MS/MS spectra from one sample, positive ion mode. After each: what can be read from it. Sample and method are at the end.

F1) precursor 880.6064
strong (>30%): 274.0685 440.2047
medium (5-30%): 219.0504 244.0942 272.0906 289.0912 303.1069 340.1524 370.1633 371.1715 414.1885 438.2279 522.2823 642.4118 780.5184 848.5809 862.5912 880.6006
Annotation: Unknown. It comes off at 1474 s.

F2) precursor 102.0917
strong (>30%): 102.0919 [precursor]
medium (5-30%): 58.0660 [C3H8N+ dimethyliminium] 59.0737
weak (<5%): 53.0817 60.0451 [C2H6NO+ (loss of C3H6)] 96.9405
Annotation: [M]+ of C5H12NO: Glycine betaine aldehyde, C[N+](C)(C)CC=O. It comes off at 1482 s.
Chance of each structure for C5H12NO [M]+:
Glycine betaine aldehyde, C[N+](C)(C)CC=O: 0.93
none of these: 0.07

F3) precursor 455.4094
strong (>30%): 57.0707 [C4H9+] 69.0706 [C5H9+] 71.0862 [C5H11+] 83.0861 [C6H11+] 97.1017 [C7H13+] 111.1173 [C8H15+]
medium (5-30%): 55.0552 [C4H7+] 61.0293 [C2H5O2+] 85.1017 [C6H13+] 125.1328 [C9H17+] 267.2867 307.3556 334.0488 394.4140 394.4649 442.1959
weak (<5%): 110.0143 159.9294
Annotation: Ion formula C28H55O4+; adduct and structure open. It comes off at 1478 s.

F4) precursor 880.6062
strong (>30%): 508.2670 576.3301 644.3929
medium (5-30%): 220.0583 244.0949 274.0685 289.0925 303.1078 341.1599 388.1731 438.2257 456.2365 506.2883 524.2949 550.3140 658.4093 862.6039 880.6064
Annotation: Unknown. It comes off at 1463 s.

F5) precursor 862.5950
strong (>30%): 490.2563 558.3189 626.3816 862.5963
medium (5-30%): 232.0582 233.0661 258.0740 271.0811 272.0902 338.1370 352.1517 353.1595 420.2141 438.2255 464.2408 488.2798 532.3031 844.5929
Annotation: Unassigned. It comes off at 1512 s.

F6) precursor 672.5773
strong (>30%): 83.0498 [C5H7O+] 113.0602 [C6H9O2+]
medium (5-30%): 55.0551 [C4H7+] 57.0707 [C4H9+] 61.0292 [C2H5O2+] 69.0705 [C5H9+] 83.0862 [C6H11+] 85.0655 [C5H9O+] 95.0497 [C6H7O+] 97.1018 [C7H13+] 111.1174 [C8H15+] 173.0811 [C8H13O4+]
weak (<5%): 71.0863 [C5H11+] 85.1018 154.9547 362.3347 383.9514 607.1459
Annotation: Best ion formula, uncertain: C39H78NO7+. It comes off at 1604 s.

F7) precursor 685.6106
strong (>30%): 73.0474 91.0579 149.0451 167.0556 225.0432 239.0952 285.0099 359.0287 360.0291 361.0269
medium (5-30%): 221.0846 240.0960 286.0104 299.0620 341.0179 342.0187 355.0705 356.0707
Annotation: Not annotated. It comes off at 1551 s.

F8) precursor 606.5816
strong (>30%): 250.2530 [C17H32N+]
medium (5-30%): 238.2529 268.2633
weak (<5%): 67.0551 81.0706 83.0862 95.0860 97.1017 121.1014 236.2381
Annotation: Lipid Cer 39:2;O2 (C39H75NO3, [M+H]+); chains and positions are not fixed. It comes off at 1662 s.

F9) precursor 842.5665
strong (>30%): 86.0970 [C5H12N+] 146.9819 [C2H5NaO4P+] 659.5016
medium (5-30%): 81.0703 [C6H9+] 95.0859 [C7H11+] 109.1015 [C8H13+] 353.3049 [C20H42NaO3+]
weak (<5%): 69.0707 79.0551 93.0703 107.0863 111.1166 117.0705 135.1173 184.0731 487.2209 637.5153
Annotation: Best ion formula, uncertain: C47H82NNaO8P+. It comes off at 1478 s.

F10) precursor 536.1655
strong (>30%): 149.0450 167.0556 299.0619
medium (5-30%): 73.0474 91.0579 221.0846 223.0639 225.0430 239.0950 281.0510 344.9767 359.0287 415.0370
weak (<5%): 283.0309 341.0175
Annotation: Unassigned. It comes off at 1452 s.

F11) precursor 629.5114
strong (>30%): 325.2743 [C20H37O3+] 629.5127 [precursor]
medium (5-30%): 67.0550 [C5H7+] 69.0706 [C5H9+] 81.0705 [C6H9+] 83.0863 [C6H11+] 92.0305 95.0859 [C7H11+] 97.1015 [C7H13+] 109.1016 [C8H13+] 149.1331 [C11H17+] 339.2902 [C21H39O3+] 347.2559 [C20H36NaO3+] 361.2697 564.9183
weak (<5%): 135.1172 [C10H15+] 158.0408 277.9231
Annotation: Ion C38H70NaO5+, likely [M+Na]+ of C38H70O5; structure open. Likely class: Glycerolipids. It comes off at 1598 s.

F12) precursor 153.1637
strong (>30%): 55.0551 [C4H7+ (loss of C7H14)] 69.0706 [C5H9+ (loss of C6H12)] 83.0862 [C6H11+ (loss of C5H10)] 97.1017 [C7H13+ (loss of C4H8)]
medium (5-30%): 57.0707 [C4H9+ (loss of C7H12)] 70.9586 71.0239 71.0862 [C5H11+ (loss of C6H10)] 111.9690 111.9850 134.8787
Annotation: Ion formula C11H21+; adduct and structure open. It comes off at 1428 s.

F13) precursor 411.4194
strong (>30%): 57.0707 [C4H9+] 81.0704 [C6H9+] 83.0860 [C6H11+] 95.0861 [C7H11+] 97.1016 [C7H13+] 109.1015 [C8H13+] 123.1170 [C9H15+]
medium (5-30%): 55.0551 [C4H7+] 56.8916 67.0549 [C5H7+] 69.0706 [C5H9+] 71.0863 [C5H11+] 80.9135 85.1015 [C6H13+] 111.1173 [C8H15+] 137.1328 [C10H17+] 336.9394
weak (<5%): 62.9576
Annotation: Ion C27H55O2+, likely [M+H]+ of C27H54O2; structure open. It comes off at 1447 s.

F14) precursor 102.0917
strong (>30%): 102.0918 [precursor]
medium (5-30%): 58.0660 [C3H8N+ (loss of C2H4O)] 59.0738
weak (<5%): 61.0289 67.0530 87.0686
Annotation: Ion formula C5H12NO+; adduct and structure open. Likely class: Organonitrogen compounds. It comes off at 1558 s.

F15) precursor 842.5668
strong (>30%): 86.0971 [C5H12N+] 146.9820 [C2H5NaO4P+] 659.5042
medium (5-30%): 81.0705 [C6H9+] 95.0860 [C7H11+] 109.1017 [C8H13+] 353.3051 [C20H42NaO3+]
weak (<5%): 67.0550 [C5H7+] 79.0546 97.1019 116.8591 119.0861 121.1014 149.0177 184.0738 349.3302 487.2196 835.7192
Annotation: Best ion formula, uncertain: C47H82NNaO8P+. It comes off at 1635 s.

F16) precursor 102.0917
strong (>30%): 102.0918 [precursor]
medium (5-30%): 58.0659 [C3H8N+ (loss of C2H4O)] 59.0737
weak (<5%): 60.8898 87.0194 87.0683
Annotation: Ion formula C5H12NO+; adduct and structure open. Likely class: Organonitrogen compounds. It comes off at 1461 s.

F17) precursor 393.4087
strong (>30%): 57.0707 [C4H9+] 81.0704 [C6H9+] 83.0861 [C6H11+] 95.0860 [C7H11+] 97.1017 [C7H13+] 109.1016 [C8H13+]
medium (5-30%): 55.0550 [C4H7+] 67.0551 [C5H7+] 69.0705 [C5H9+] 71.0499 [C4H7O+] 71.0862 [C5H11+] 85.1018 [C6H13+] 111.1174 [C8H15+] 123.1172 [C9H15+] 137.1328 [C10H17+] 151.1486 [C11H19+] 376.2597
weak (<5%): 375.4004 [C27H51+ (loss of H2O)]
Annotation: Best ion formula, uncertain: C27H53O+. It comes off at 1448 s.
Chance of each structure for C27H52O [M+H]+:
CCCCCCCCCCCCCCCCCCCCCCCC=CC(C)=O (in silico): 0.08
C=CCC(=O)CCCCCCCCCCCCCCCCCCCCCCC (in silico): 0.03
none of these: 0.89

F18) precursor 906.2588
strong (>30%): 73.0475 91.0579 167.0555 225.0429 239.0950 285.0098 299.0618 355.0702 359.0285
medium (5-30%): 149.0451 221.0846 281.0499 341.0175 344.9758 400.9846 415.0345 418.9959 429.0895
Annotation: Unassigned. It comes off at 1616 s.

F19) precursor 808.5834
strong (>30%): 146.9819 [C2H5NaO4P+] 184.0735
medium (5-30%): 86.0970 [C5H12N+] 603.5350 [C37H72NaO4+] 625.5158
weak (<5%): 81.0704 83.0863 92.0331 95.0860 97.1018 [C7H13+] 109.1016 121.1015 136.9392 265.2531 584.1936 641.4362 735.6288
Annotation: Formula C44H84NO8P ([M+Na]+), rings plus double bonds: 4. No structure assigned. It comes off at 1678 s.

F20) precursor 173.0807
strong (>30%): 83.0498 [C5H7O+ (loss of C3H6O3)] 113.0601 [C6H9O2+ (loss of C2H4O2)]
medium (5-30%): 55.0551 [C4H7+ (loss of C4H6O4)] 85.0654 [C5H9O+ (loss of C3H4O3)] 95.0496 [C6H7O+ (loss of C2H6O3)]
weak (<5%): 61.0293 67.0550 173.0799 [precursor]
Annotation: Ion formula C8H13O4+; adduct and structure open. It comes off at 1605 s.

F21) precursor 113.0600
strong (>30%): 83.0498 [C5H7O+ (loss of CH2O)]
medium (5-30%): 55.0550 [C4H7+ (loss of C2H2O2)] 67.0550 [C5H7+ (loss of CH2O2)] 95.0497 [C6H7O+ (loss of H2O)] 113.0598 [precursor]
weak (<5%): 71.0499 85.0654
Annotation: Ion formula C6H9O2+; adduct and structure open. It comes off at 1554 s.

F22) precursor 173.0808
strong (>30%): 83.0498 [C5H7O+ (loss of C3H6O3)] 113.0601 [C6H9O2+ (loss of C2H4O2)]
medium (5-30%): 55.0550 [C4H7+ (loss of C4H6O4)] 61.0289 [C2H5O2+ (loss of C6H8O2)] 85.0655 [C5H9O+ (loss of C3H4O3)] 95.0498 [C6H7O+ (loss of C2H6O3)] 173.0810 [precursor]
weak (<5%): 67.0549 161.1873
Annotation: Ion formula C8H13O4+; adduct and structure open. It comes off at 1554 s.

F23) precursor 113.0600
strong (>30%): 83.0498 [C5H7O+ (loss of CH2O)]
medium (5-30%): 55.0551 [C4H7+ (loss of C2H2O2)] 67.0551 [C5H7+ (loss of CH2O2)] 92.0303 95.0500 [C6H7O+ (loss of H2O)]
weak (<5%): 57.0708 61.9356 108.0406 113.0603 [precursor]
Annotation: Ion formula C6H9O2+; adduct and structure open. It comes off at 1604 s.

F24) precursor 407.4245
strong (>30%): 57.0706 [C4H9+] 69.0706 [C5H9+] 71.0862 [C5H11+] 81.0705 [C6H9+] 83.0861 [C6H11+] 95.0860 [C7H11+] 97.1017 [C7H13+] 109.1016 [C8H13+] 123.1171 [C9H15+]
medium (5-30%): 55.0550 [C4H7+] 67.0550 [C5H7+] 71.0499 [C4H7O+] 85.1017 [C6H13+] 111.1172 [C8H15+] 125.1328 [C9H17+] 137.1326 [C10H17+] 151.1485 [C11H19+]
weak (<5%): 389.4143
Annotation: Ion formula C28H55O+; adduct and structure open. It comes off at 1463 s.
Chance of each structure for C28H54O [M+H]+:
octacosa-19,22-dien-10-ol, CCCCCC=CCC=CCCCCCCCCC(O)CCCCCCCCC: 0.09
octacosa-19,22-dien-11-ol, CCCCCC=CCC=CCCCCCCCC(O)CCCCCCCCCC: 0.05
CCCCCCCCC=CCCCCCCCCCCCCCCCCC(C)=O (in silico): 0.03
none of these: 0.83

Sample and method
Species: Caenorhabditis elegans
Acquired on: Q Exactive HF
Method: MS2 acquisition: top5
Genotype: glo-1 null mutant
Material: worm body (endo-metabolome)
Data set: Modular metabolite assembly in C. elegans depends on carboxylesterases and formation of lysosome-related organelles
